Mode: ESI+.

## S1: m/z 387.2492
96.0808	15	C6H10N+
114.0914	100	C6H12NO+
129.0910	12	C7H13O2+
178.1227	4	C11H16NO+
206.1176	13	C12H16NO2+
224.1282	22	C12H18NO3+
228.1595	5	C12H22NO3+
242.1387	9	C12H20NO4+
256.1544	22	C13H22NO4+
387.2490	21	C19H35N2O6+ (precursor)
Result: Likely formula C19H34N2O6 ([M+H]+, ion C19H35N2O6+). RT = 5.5 min

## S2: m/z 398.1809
100.1120	16
112.1121	22
128.0706	12
182.1540	21	C11H20NO+
210.1489	100	C12H20NO2+
228.1597	15	C12H22NO3+
242.1751	20	C13H24NO3+
271.1328	12	C17H19O3+
299.1277	13	C18H19O4+ loss of CH9NO4
317.1380	26	C18H21O5+ loss of CH7NO3
335.1487	19	C18H23O6+ loss of CH5NO2
337.2121	23
345.1328	22	C19H21O6+ loss of 2 H2O + NH3
345.1702	15
363.1436	41	C19H23O7+ loss of H2O + NH3
363.1810	13
369.2385	53
381.1541	27	C19H25O8+ loss of NH3
Result: Composition C19H28NO8+; not identified further. RT = 5.2 min

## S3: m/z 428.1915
100.1120	23
114.0914	100
170.1176	44	C9H16NO2+
210.1492	13	C12H20NO2+
211.1517	12
283.1327	12	C18H19O3+
297.1808	37
301.1435	16	C18H21O4+
329.1380	23	C19H21O5+ loss of CH9NO4
333.1331	11	C18H21O6+ loss of C2H9NO3
347.1489	30	C19H23O6+ loss of CH7NO3
351.1438	11	C18H23O7+ loss of C2H7NO2
357.1326	13	C20H21O6+ loss of H9NO3
365.1594	18	C19H25O7+ loss of CH5NO2
375.1436	31	C20H23O7+ loss of 2 H2O + NH3
375.1816	11
393.1542	44	C20H25O8+ loss of H2O + NH3
411.1676	21
Result: Composition C20H30NO9+; not identified further. RT = 5.2 min

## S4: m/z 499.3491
96.0807	19	C6H10N+
100.1120	21	C6H14N+
114.0913	43	C6H12NO+
128.0706	15	C6H10NO2+
129.0909	30	C7H13O2+
182.1539	25	C11H20NO+
206.1175	18	C12H16NO2+
209.1648	15	C12H21N2O+
210.1488	100	C12H20NO2+
224.1281	28	C12H18NO3+
227.1754	15	C12H23N2O2+
228.1594	17	C12H22NO3+
244.2020	21	C12H26N3O2+
256.1543	28	C13H22NO4+
337.2121	21	C18H29N2O4+
372.2857	18	C19H38N3O4+
482.3225	29	C25H44N3O6+ loss of NH3
499.3489	53	C25H47N4O6+ (precursor)
Result: Likely formula C25H46N4O6 ([M+H]+, ion C25H47N4O6+). Class: Fatty Acyls. RT = 5.3 min

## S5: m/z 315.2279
114.0913	100	C6H12NO+
156.1383	51	C9H18NO+
170.1538	4	C10H20NO+
183.1492	5	C10H19N2O+
184.1331	95	C10H18NO2+
198.1487	7	C11H20NO2+
214.1436	5	C11H20NO3+
242.1385	9	C12H20NO4+ loss of C4H11N
297.2171	5	C16H29N2O3+ loss of H2O
315.2280	27	C16H31N2O4+ (precursor)
Result: Likely formula C16H30N2O4 ([M+H]+, ion C16H31N2O4+). Class: Fatty Acyls. RT = 5.3 min.
Chance of each structure for C16H30N2O4 [M+H]+: 0.21 CCCCNC(=O)CCCCC(=O)NCCCCCC(=O)O (in silico); 0.79 not listed

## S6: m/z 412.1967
100.1121	30
114.0914	26
128.0706	28
128.1070	24
210.1490	55	C12H20NO2+
255.1707	28
285.1487	30	C18H21O3+
303.1592	21	C18H23O4+
313.1435	45	C19H21O4+ loss of CH9NO4
317.1387	21	C18H21O5+ loss of C2H9NO3
331.1541	63	C19H23O5+ loss of CH7NO3
341.1385	24	C20H21O5+ loss of H9NO3
349.1276	22	C18H21O7+ loss of C2H9NO
349.1650	37	C19H25O6+ loss of CH5NO2
359.1491	67	C20H23O6+ loss of 2 H2O + NH3
377.1210	27
377.1599	100	C20H25O7+ loss of H2O + NH3
395.1704	61	C20H27O8+ loss of NH3
Result: Composition C20H30NO8+; not identified further. RT = 5.5 min

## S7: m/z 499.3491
96.0807	9	C6H10N+
100.1120	19	C6H14N+
111.0440	9	C6H7O2+
114.0914	100	C6H12NO+
128.0706	14	C6H10NO2+
182.1540	20	C11H20NO+
209.1649	7	C12H21N2O+
210.1489	96	C12H20NO2+
224.1283	13	C12H18NO3+
227.1754	7	C12H23N2O2+
228.1596	13	C12H22NO3+
241.1547	23	C12H21N2O3+
242.1751	16	C13H24NO3+
259.2017	10	C13H27N2O3+
337.2122	20	C18H29N2O4+
369.2386	21	C19H33N2O5+
467.3233	19	C24H43N4O5+ loss of CH4O
499.3491	60	C25H47N4O6+ (precursor)
Result: Likely formula C25H46N4O6 ([M+H]+, ion C25H47N4O6+). Class: Fatty Acyls. RT = 5.2 min

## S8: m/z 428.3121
100.1121	38	C6H14N+
114.0914	100	C6H12NO+
170.1540	48	C10H20NO+
182.1541	6	C11H20NO+
187.1805	12	C10H23N2O+
210.1489	32	C12H20NO2+
227.1755	6	C12H23N2O2+
228.1596	17	C12H22NO3+
242.1388	10	C12H20NO4+
297.2173	36	C16H29N2O3+
329.1383	4
341.2437	4	C18H33N2O4+ loss of C4H9NO
347.1490	6
375.1436	7
393.1545	8
410.3030	6
411.1646	4
428.3126	41	C22H42N3O5+ (precursor)
Result: Likely formula C22H41N3O5 ([M+H]+, ion C22H42N3O5+). RT = 5.5 min

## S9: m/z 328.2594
85.0649	4	C5H9O+
88.1121	10	C5H14N+
96.0807	9	C6H10N+
114.0913	95	C6H12NO+
128.0705	5	C6H10NO2+
131.1178	9	C6H15N2O+
170.1539	53	C10H20NO+
198.1487	100	C11H20NO2+
206.1174	7
224.1280	9
241.1546	26	C12H21N2O3+ loss of C5H13N
328.2596	40	C17H34N3O3+ (precursor)
Result: Likely formula C17H33N3O3 ([M+H]+, ion C17H34N3O3+). RT = 5.3 min

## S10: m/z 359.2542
98.0965	100	C6H12N+
99.0804	15	C6H11O+
100.0757	12	C5H10NO+
114.0914	15	C6H12NO+
128.0706	15	C6H10NO2+
144.0211	12
182.1178	13	C10H16NO2+
196.1333	11	C11H18NO2+
198.1489	39	C11H20NO2+
208.1333	18
210.1490	14	C12H20NO2+
214.0993	12
225.1599	43	C12H21N2O2+
226.1439	64	C12H20NO3+
228.1596	21	C12H22NO3+
295.1657	12
342.2277	60	C18H32NO5+ loss of NH3
359.2526	26	C18H35N2O5+ (precursor)
Result: Likely formula C18H34N2O5 ([M+H]+, ion C18H35N2O5+). RT = 5.2 min

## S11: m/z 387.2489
100.1120	21	C6H14N+
111.0440	11	C6H7O2+
128.0706	12	C6H10NO2+
140.0706	6	C7H10NO2+
182.1539	29	C11H20NO+
210.1488	100	C12H20NO2+
227.1754	7	C12H23N2O2+
228.1595	18	C12H22NO3+
242.1751	15	C13H24NO3+
259.2017	4	C13H27N2O3+
337.2121	24	C18H29N2O4+ loss of CH6O2
355.2227	7	C18H31N2O5+ loss of CH4O
369.2384	19	C19H33N2O5+ loss of H2O
387.2488	9	C19H35N2O6+ (precursor)
Result: Likely formula C19H34N2O6 ([M+H]+, ion C19H35N2O6+). RT = 5.4 min

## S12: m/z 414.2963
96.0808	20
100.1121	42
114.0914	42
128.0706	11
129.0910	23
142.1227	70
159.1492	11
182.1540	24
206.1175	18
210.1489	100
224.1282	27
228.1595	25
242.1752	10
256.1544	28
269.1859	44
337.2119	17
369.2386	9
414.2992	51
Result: Unknown. RT = 5.5 min

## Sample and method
Source given for the study: environmental samples
Instrument: Q Exactive
Study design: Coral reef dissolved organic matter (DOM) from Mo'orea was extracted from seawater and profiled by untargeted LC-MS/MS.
Method: Q Exactive LC-MS/MS, PPL extract
Material: seawater DOM (PPL extract)
Setting: coral reef, Mo'orea
Study: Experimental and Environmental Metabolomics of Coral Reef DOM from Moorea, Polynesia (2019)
